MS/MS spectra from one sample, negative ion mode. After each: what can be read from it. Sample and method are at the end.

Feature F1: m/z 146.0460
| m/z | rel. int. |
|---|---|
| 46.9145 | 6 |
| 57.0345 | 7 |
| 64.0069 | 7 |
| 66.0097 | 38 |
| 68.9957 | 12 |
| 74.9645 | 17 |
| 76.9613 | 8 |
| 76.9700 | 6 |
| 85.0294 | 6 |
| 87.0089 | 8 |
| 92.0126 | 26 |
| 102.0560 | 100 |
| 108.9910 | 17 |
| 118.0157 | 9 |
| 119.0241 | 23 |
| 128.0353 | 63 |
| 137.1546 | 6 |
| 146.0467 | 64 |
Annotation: Composition C5H8NO4-; not identified further. (p = 1.00). Eluted at 5.3 min. Collision energy 30.
Annotated peaks: 57.0345 C3H5O- loss of C2H3NO3; 85.0294 C4H5O2- loss of CH3NO2; 87.0089 C3H3O3- loss of C2H5NO; 102.0560 C4H8NO2- loss of CO2; 128.0353 C5H6NO3- loss of H2O; 146.0467 C5H8NO4- (precursor)

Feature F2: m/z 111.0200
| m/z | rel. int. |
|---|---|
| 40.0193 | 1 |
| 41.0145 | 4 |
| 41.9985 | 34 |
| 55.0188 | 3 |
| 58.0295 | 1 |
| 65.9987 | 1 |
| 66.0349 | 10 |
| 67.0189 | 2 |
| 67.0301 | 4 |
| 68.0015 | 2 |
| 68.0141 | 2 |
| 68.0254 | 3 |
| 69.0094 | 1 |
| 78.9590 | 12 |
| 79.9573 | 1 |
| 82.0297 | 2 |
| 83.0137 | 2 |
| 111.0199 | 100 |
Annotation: Likely formula C4H4N2O2 ([M-H]-, ion C4H3N2O2-). (p = 0.97). Eluted at 5.3 min. Collision energy 30.
Annotated peaks: 41.9985 CNO- loss of C3H3NO; 55.0188 C3H3O- loss of CN2O; 67.0301 C3H3N2- loss of CO2; 68.0141 C3H2NO- loss of HNCO; 111.0199 C4H3N2O2- (precursor)
Chance of each structure for C4H4N2O2 [M-H]-: Uracil, O=c1cc[nH]c(=O)[nH]1: 0.23; 5-methylimidazole-2,4-dione, CC1=NC(=O)NC1=O: 0.08; not listed: 0.69

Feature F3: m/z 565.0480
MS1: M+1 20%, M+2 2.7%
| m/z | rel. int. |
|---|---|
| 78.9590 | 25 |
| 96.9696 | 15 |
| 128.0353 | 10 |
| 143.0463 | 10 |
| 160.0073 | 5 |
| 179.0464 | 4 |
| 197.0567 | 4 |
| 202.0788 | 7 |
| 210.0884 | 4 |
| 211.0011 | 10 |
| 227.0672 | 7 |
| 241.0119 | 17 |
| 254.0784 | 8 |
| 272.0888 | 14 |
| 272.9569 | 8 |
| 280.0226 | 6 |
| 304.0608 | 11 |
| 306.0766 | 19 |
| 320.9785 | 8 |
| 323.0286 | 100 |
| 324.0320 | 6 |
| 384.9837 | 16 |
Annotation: Tentative: Uridine diphosphate glucose (C15H24N2O17P2, [M-H]-), c1(=O)[nH]c(=O)ccn1C1OC(COP(=O)(O)OP(=O)(O)OC2OC(CO)C(O)C(O)C2O)C(O)C1O, or a close isomer. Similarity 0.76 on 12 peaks. Eluted at 5.3 min. Collision energy 30.
Annotated peaks: 78.9590 O3P-; 96.9696 H2O4P-; 211.0011 C5H8O7P-; 241.0119 C6H10O8P-; 272.9569 C5H7O9P2-; 280.0226 C8H11NO8P-; 320.9785 C6H11O11P2-; 323.0286 C9H12N2O9P-; 384.9837 C9H11N2O11P2- loss of C6H12O6

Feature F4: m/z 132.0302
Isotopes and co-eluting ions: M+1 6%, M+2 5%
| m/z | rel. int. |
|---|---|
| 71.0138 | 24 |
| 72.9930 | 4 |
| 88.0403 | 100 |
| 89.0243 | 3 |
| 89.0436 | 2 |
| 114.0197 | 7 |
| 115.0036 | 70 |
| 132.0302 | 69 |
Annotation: Composition C4H6NO4-; not identified further. (p = 1.00). Eluted at 5.3 min. Collision energy 30.
Annotated peaks: 71.0138 C3H3O2- loss of CH3NO2; 88.0403 C3H6NO2- loss of CO2; 114.0197 C4H4NO3- loss of H2O; 115.0036 C4H3O4- loss of NH3; 132.0302 C4H6NO4- (precursor)

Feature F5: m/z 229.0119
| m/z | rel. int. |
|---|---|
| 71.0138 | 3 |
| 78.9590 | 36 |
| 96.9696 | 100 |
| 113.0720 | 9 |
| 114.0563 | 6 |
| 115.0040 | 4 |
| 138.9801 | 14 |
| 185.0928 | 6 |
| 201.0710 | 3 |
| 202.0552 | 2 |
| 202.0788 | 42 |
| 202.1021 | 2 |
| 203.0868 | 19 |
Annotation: Composition C5H10O8P-; not identified further. (p = 1.00). Eluted at 5.3 min. Collision energy 30.
Annotated peaks: 78.9590 O3P- loss of C5H10O5; 96.9696 H2O4P- loss of C5H8O4; 138.9801 C2H4O5P- loss of C3H6O3

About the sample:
Acquired on: Thermo Orbitrap Exploris 120
Study design: Untargeted metabolomics of wild-type and CRISPR TIGAR-knockout HT-29 Cl.16E goblet-like colon cells grown in bicarbonate-free DMEM with dialyzed serum. The design compares knockout with wild type, three biological replicates each, to see effects on the pentose phosphate pathway.
Sample metadata: run type: pooled QC; material: Tumor cells; chromatography: HILIC; ACQUITY UPLC BEH Amide (150 x 2.1 mm, 1.7 μm)
Project: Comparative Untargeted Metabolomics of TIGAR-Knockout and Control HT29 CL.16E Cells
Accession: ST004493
